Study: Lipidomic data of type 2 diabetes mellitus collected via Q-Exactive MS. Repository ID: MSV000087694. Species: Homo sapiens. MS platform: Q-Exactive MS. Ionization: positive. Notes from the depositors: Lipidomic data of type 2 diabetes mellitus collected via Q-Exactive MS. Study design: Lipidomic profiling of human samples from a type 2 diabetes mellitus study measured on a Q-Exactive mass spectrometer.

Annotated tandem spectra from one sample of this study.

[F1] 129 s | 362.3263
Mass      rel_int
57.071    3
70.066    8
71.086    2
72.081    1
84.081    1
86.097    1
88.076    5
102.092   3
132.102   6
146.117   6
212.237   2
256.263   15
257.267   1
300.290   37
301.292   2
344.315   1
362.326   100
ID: Ion formula C20H44NO4+; adduct and structure open. Likely class: Organonitrogen compounds. Confidence 1.00.
Assigned peaks: 57.071 C4H9+; 70.066 C4H8N+; 71.086 C5H11+; 88.076 C4H10NO+; 102.092 C5H12NO+; 132.102 C6H14NO2+; 146.117 C7H16NO2+; 212.237 C14H30N+; 256.263 C16H34NO+; 300.290 C18H38NO2+; 362.326 precursor

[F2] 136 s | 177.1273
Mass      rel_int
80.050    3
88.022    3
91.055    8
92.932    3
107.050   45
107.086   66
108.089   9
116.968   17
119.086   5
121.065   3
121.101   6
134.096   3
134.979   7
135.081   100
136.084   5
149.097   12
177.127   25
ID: Ion formula C12H17O+; adduct and structure open. Confidence 1.00.
Assigned peaks: 91.055 C7H7+; 107.050 C7H7O+; 107.086 C8H11+; 119.086 C9H11+; 121.101 C9H13+; 135.081 C9H11O+; 149.097 C10H13O+; 177.127 precursor

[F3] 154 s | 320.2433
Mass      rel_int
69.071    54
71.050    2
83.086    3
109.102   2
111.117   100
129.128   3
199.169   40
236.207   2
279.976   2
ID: C16H34NO5+; most likely C16H30O5 as [M+NH4]+. No structure assigned. Confidence 0.93.
Assigned peaks: 69.071 C5H9+; 111.117 C8H15+; 199.169 C12H23O2+

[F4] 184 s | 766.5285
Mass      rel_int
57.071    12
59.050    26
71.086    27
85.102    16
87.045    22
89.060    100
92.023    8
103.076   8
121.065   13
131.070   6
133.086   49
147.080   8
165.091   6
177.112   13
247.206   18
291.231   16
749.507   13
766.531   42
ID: C39H76NO13+; most likely C39H72O13 as [M+NH4]+. No structure assigned. Likely class: Phenol ethers. Confidence 0.98.
Assigned peaks: 57.071 C4H9+; 59.050 C3H7O+; 71.086 C5H11+; 85.102 C6H13+; 87.045 C4H7O2+; 89.060 C4H9O2+; 103.076 C5H11O2+; 121.065 C8H9O+; 131.070 C6H11O3+; 133.086 C6H13O3+; 147.080 C10H11O+; 165.091 C10H13O2+; 177.112 C8H17O4+; 247.206 C17H27O+; 749.507 C39H73O13+; 766.531 precursor
Candidates for C39H72O13 [M+NH4]+, with the chance of each: CCCCCCCCCc1ccc(OCCOCCOCCOCCOCCOCCOCCOCCOCCOCCOCCOCCO)cc1, p=50%; CCCCCCCCc1ccc(OCCOCCOCCOCCOCCOCCOCCOCCOCCOCCOCCOCCOC)cc1, p=4%; CCCCCCCCCc1ccccc1OCCOCCOCCOCCOCCOCCOCCOCCOCCOCCOCCOCCO (in silico), p=3%; not listed, p=43%

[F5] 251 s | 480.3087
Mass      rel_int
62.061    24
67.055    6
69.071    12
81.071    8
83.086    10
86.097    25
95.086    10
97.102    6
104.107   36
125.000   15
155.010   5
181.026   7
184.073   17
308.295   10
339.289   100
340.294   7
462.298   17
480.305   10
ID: Ion formula C23H47NO7P+; adduct and structure open. Likely class: Glycerophospholipids. Confidence 1.00.
Assigned peaks: 62.061 C2H8NO+; 67.055 C5H7+; 69.071 C5H9+; 81.071 C6H9+; 83.086 C6H11+; 86.097 C5H12N+; 95.086 C7H11+; 97.102 C7H13+; 104.107 C5H14NO+; 125.000 C2H6O4P+; 155.010 C3H8O5P+; 181.026 C5H10O5P+; 184.073 C5H15NO4P+; 308.295 C20H38NO+; 339.289 C21H39O3+; 480.305 precursor

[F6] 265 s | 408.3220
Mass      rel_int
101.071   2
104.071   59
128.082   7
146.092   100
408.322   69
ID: C23H42N3O3+; most likely C23H41N3O3 as [M+H]+. No structure assigned. Confidence 0.86.
Assigned peaks: 104.071 C4H10NO2+; 128.082 C5H10N3O+; 146.092 C5H12N3O2+; 408.322 precursor
Candidates for C23H41N3O3 [M+H]+, with the chance of each: CCCCCC=CCC=CCCCCCCCC(=O)NC(=N)N(C)CC(=O)OC (in silico), p=20%; not listed, p=80%

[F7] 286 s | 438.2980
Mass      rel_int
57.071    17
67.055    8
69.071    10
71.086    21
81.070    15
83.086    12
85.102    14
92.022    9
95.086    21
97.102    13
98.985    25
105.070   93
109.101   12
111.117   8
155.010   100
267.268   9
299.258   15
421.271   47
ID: Ion formula C21H45NO6P+; adduct and structure open. Confidence 0.99.
Assigned peaks: 57.071 C4H9+; 67.055 C5H7+; 69.071 C5H9+; 71.086 C5H11+; 81.070 C6H9+; 83.086 C6H11+; 85.102 C6H13+; 95.086 C7H11+; 97.102 C7H13+; 98.985 H4O4P+; 105.070 C8H9+; 109.101 C8H13+; 111.117 C8H15+; 155.010 C3H8O5P+; 299.258 C18H35O3+; 421.271 C21H42O6P+
Candidates for C21H41O6P [M+NH4]+, with the chance of each: CPA(18:0/0:0), CCCCCCCCCCCCCCCCCC(=O)OCC1COP(=O)(O)O1, p=45%; CCCCCCCC=CCCCCCCCCC1OCC(COP(=O)(O)O)O1, p=3%; not listed, p=52%

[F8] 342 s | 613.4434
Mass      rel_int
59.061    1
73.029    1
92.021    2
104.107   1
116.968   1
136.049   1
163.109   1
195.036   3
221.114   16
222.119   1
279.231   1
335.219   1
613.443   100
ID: Ion formula C36H62NaO6+; adduct and structure open. This ion alone may not settle the call. Confidence 0.93.
Assigned peaks: 73.029 C3H5O2+; 221.114 C11H18NaO3+; 335.219 C18H32NaO4+; 613.443 precursor

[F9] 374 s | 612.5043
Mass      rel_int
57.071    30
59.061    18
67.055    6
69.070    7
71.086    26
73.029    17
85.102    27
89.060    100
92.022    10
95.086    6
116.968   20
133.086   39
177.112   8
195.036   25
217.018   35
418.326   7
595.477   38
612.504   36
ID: C32H70NO9+; most likely C32H66O9 as [M+NH4]+. No structure assigned. Likely class: Organooxygen compounds. Confidence 0.93.
Assigned peaks: 57.071 C4H9+; 67.055 C5H7+; 69.070 C5H9+; 71.086 C5H11+; 73.029 C3H5O2+; 85.102 C6H13+; 95.086 C7H11+; 612.504 precursor
Candidates for C32H66O9 [M+NH4]+, with the chance of each: CCCCCCCCCCCCCCCCOCCOCCOCCOCCOCCOCCOCCOCCO, p=49%; not listed, p=51%

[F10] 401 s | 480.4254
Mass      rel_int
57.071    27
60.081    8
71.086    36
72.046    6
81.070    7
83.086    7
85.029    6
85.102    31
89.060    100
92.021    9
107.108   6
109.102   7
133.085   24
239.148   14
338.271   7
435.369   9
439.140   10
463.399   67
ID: C26H58NO6+; most likely C26H54O6 as [M+NH4]+. No structure assigned. Likely class: Organooxygen compounds. Confidence 0.94.
Assigned peaks: 57.071 C4H9+; 71.086 C5H11+; 81.070 C6H9+; 83.086 C6H11+; 85.029 C4H5O2+; 85.102 C6H13+; 109.102 C8H13+; 435.369 C24H51O6+
Candidates for C26H54O6 [M+NH4]+, with the chance of each: 2-[2-[2-[2-(2-hexadecoxyethoxy)ethoxy]ethoxy]ethoxy]ethanol, CCCCCCCCCCCCCCCCOCCOCCOCCOCCOCCO, p=48%; not listed, p=52%

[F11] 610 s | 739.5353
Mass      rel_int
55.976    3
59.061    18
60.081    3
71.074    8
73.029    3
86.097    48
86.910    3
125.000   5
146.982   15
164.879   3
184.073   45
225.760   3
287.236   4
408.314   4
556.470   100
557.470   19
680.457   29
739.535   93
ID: C39H77N2NaO7P+; most likely C39H77N2O7P as [M+Na]+. No structure assigned. Likely class: Sphingolipids. Confidence 0.96.
Assigned peaks: 59.061 C2H7N2+; 86.097 C5H12N+; 146.982 C2H5NaO4P+; 184.073 C9H12O4+•; 556.470 C34H63NNaO3+; 739.535 precursor

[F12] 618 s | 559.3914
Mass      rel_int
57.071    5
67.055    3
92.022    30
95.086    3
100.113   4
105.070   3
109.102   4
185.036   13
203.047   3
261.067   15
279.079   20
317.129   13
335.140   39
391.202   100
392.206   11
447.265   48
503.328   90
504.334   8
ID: Unknown.

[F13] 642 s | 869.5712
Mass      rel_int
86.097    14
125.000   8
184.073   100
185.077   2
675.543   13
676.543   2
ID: Unknown.

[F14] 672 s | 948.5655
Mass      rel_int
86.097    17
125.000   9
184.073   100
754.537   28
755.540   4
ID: Not annotated.

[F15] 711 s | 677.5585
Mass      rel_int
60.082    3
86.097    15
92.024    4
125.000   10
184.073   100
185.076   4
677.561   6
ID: sphingomyelin; SM 32:0;O2; C37H77N2O6P; [M+H]+. Sum composition; the individual chains are not resolved.
Assigned peaks: 86.097 C5H12N+; 125.000 C2H6O4P+; 184.073 C5H15NO4P+; 677.561 precursor

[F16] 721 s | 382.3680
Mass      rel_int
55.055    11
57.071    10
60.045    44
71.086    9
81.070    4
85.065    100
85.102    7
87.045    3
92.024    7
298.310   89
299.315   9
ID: C24H48NO2+; most likely C24H47NO2 as [M+H]+. No structure assigned. Confidence 0.74.
Assigned peaks: 55.055 C4H7+; 57.071 C4H9+; 60.045 C2H6NO+; 71.086 C5H11+; 81.070 C6H9+; 85.065 C5H9O+; 85.102 C6H13+; 298.310 C19H40NO+

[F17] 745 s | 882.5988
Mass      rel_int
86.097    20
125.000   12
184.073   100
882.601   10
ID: Level 3: PC 44:10 | C52H84NO8P | [M+H]+. Sum composition; the individual chains are not resolved.
Assigned peaks: 86.097 C5H12N+; 125.000 C2H6O4P+; 184.073 C5H15NO4P+; 882.601 precursor

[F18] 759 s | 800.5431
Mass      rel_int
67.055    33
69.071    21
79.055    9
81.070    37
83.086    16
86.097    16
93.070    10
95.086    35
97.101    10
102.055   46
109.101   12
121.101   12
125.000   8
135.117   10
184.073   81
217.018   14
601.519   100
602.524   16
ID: C43H79NO10P+; most likely C43H78NO10P as [M+H]+. No structure assigned. Likely class: Glycerophospholipids. Confidence 0.93.
Assigned peaks: 67.055 C5H7+; 69.071 C5H9+; 79.055 C6H7+; 81.070 C6H9+; 83.086 C6H11+; 86.097 C5H12N+; 93.070 C7H9+; 95.086 C7H11+; 97.101 C7H13+; 102.055 C4H8NO2+; 109.101 C8H13+; 121.101 C9H13+; 125.000 C2H6O4P+; 135.117 C10H15+; 184.073 C5H15NO4P+; 601.519 C39H69O4+
Candidates for C43H78NO10P [M+H]+, with the chance of each: CCCCCC=CCC=CCCCCCCCC(=O)OC(COC(=O)CCCCCCCC=CCCCCCCCC)COP(=O)(O)OCCNCC(=O)O (in silico), p=17%; not listed, p=83%

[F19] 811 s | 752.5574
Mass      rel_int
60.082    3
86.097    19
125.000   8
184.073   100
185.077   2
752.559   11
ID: Ion formula C43H79NO7P+; adduct and structure open. Likely class: Glycerophospholipids. Confidence 0.99.
Assigned peaks: 86.097 C5H12N+; 125.000 C2H6O4P+; 184.073 C5H15NO4P+; 752.559 precursor

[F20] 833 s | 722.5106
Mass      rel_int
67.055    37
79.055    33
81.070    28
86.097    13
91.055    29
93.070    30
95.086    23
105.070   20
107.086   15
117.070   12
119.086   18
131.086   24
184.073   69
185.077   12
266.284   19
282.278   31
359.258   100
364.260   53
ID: Ion formula C41H73NO7P+; adduct and structure open. Likely class: Glycerophospholipids. Confidence 1.00.
Assigned peaks: 67.055 C5H7+; 79.055 C6H7+; 81.070 C6H9+; 86.097 C5H12N+; 91.055 C7H7+; 93.070 C7H9+; 95.086 C7H11+; 105.070 C8H9+; 107.086 C8H11+; 117.070 C9H9+; 119.086 C9H11+; 131.086 C10H11+; 184.073 C5H15NO4P+; 359.258 C23H35O3+

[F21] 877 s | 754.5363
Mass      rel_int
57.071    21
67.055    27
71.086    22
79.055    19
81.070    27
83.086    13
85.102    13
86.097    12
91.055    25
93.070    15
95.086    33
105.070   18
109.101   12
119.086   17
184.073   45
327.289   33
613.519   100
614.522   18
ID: Ion formula C42H77NO8P+; adduct and structure open. Likely class: Glycerophospholipids. Confidence 1.00.
Assigned peaks: 57.071 C4H9+; 67.055 C5H7+; 71.086 C5H11+; 79.055 C6H7+; 81.070 C6H9+; 83.086 C6H11+; 85.102 C6H13+; 86.097 C5H12N+; 91.055 C7H7+; 93.070 C7H9+; 95.086 C7H11+; 105.070 C8H9+; 109.101 C8H13+; 119.086 C9H11+; 184.073 C5H15NO4P+; 327.289 C20H39O3+; 613.519 C40H69O4+

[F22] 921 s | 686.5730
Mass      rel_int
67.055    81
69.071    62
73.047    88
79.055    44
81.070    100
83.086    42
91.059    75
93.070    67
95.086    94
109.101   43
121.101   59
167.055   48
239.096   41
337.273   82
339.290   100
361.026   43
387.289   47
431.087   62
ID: Ion formula C43H76NO5+; adduct and structure open. Likely class: Glycerolipids. Confidence 0.98.
Assigned peaks: 67.055 C5H7+; 69.071 C5H9+; 79.055 C6H7+; 81.070 C6H9+; 83.086 C6H11+; 93.070 C7H9+; 95.086 C7H11+; 109.101 C8H13+; 121.101 C9H13+; 239.096 C15H13NO2+•; 339.290 C21H39O3+

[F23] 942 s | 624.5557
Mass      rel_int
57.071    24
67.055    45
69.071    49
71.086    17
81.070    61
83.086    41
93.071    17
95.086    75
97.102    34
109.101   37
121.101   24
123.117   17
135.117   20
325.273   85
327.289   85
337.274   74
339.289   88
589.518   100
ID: [M+NH4]+ of DG 35:2, C38H70O5 (rule-based lipid annotation).
Assigned peaks: 57.071 C4H9+; 67.055 C5H7+; 69.071 C5H9+; 71.086 C5H11+; 81.070 C6H9+; 83.086 C6H11+; 93.071 C7H9+; 95.086 C7H11+; 97.102 C7H13+; 109.101 C8H13+; 121.101 C9H13+; 123.117 C9H15+; 135.117 C10H15+; 337.274 C21H37O3+; 339.289 C21H39O3+

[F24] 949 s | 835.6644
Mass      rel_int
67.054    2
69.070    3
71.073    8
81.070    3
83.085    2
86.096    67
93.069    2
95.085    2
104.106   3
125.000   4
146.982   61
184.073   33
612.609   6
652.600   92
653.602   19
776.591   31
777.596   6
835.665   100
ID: [M+Na]+ of SM 42:2;O2, C47H93N2O6P. Confidence 0.90.
Assigned peaks: 86.096 C5H12N+; 146.982 C2H5NaO4P+; 652.600 C42H79NNaO2+; 835.665 precursor

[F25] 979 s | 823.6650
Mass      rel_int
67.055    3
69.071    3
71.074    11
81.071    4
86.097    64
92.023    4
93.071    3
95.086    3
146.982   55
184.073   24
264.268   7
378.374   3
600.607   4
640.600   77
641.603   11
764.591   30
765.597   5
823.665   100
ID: [M+Na]+ of SM 41:1;O2, C46H93N2O6P. Confidence 0.98.
Assigned peaks: 81.071 C6H9+; 86.097 C5H12N+; 146.982 C2H5NaO4P+; 600.607 C39H79NNaO+; 640.600 C41H79NNaO2+; 823.665 precursor

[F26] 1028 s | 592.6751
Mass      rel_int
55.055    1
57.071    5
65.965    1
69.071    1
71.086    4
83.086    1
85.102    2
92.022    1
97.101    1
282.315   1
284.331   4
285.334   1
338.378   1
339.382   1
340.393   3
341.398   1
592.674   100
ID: Ion formula C41H86N+; adduct and structure open. Confidence 0.97.
Assigned peaks: 55.055 C4H7+; 57.071 C4H9+; 69.071 C5H9+; 71.086 C5H11+; 83.086 C6H11+; 85.102 C6H13+; 97.101 C7H13+; 592.674 precursor

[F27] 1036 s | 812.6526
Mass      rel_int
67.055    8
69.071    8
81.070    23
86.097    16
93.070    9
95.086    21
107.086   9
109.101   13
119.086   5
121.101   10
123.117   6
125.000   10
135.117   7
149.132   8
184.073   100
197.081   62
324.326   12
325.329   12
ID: The ion is best explained as C47H91NO7P+.
Assigned peaks: 67.055 C5H7+; 69.071 C5H9+; 81.070 C6H9+; 86.097 C5H12N+; 93.070 C7H9+; 95.086 C7H11+; 107.086 C8H11+; 109.101 C8H13+; 119.086 C9H11+; 121.101 C9H13+; 123.117 C9H15+; 125.000 C2H6O4P+; 135.117 C10H15+; 149.132 C11H17+; 184.073 C5H15NO4P+; 197.081 C10H13O4+

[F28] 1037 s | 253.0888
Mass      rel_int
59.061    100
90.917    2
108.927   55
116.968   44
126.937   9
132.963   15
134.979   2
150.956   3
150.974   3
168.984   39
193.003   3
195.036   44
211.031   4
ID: Not annotated.

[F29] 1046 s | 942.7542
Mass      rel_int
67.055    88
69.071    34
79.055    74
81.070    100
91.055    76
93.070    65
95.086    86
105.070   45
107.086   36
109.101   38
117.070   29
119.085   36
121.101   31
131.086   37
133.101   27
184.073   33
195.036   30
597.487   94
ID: The ion is best explained as C61H100NO6+.
Assigned peaks: 67.055 C5H7+; 69.071 C5H9+; 79.055 C6H7+; 81.070 C6H9+; 91.055 C7H7+; 93.070 C7H9+; 95.086 C7H11+; 105.070 C8H9+; 107.086 C8H11+; 109.101 C8H13+; 117.070 C9H9+; 119.085 C9H11+; 121.101 C9H13+; 131.086 C10H11+; 133.101 C10H13+; 184.073 C9H12O4+•
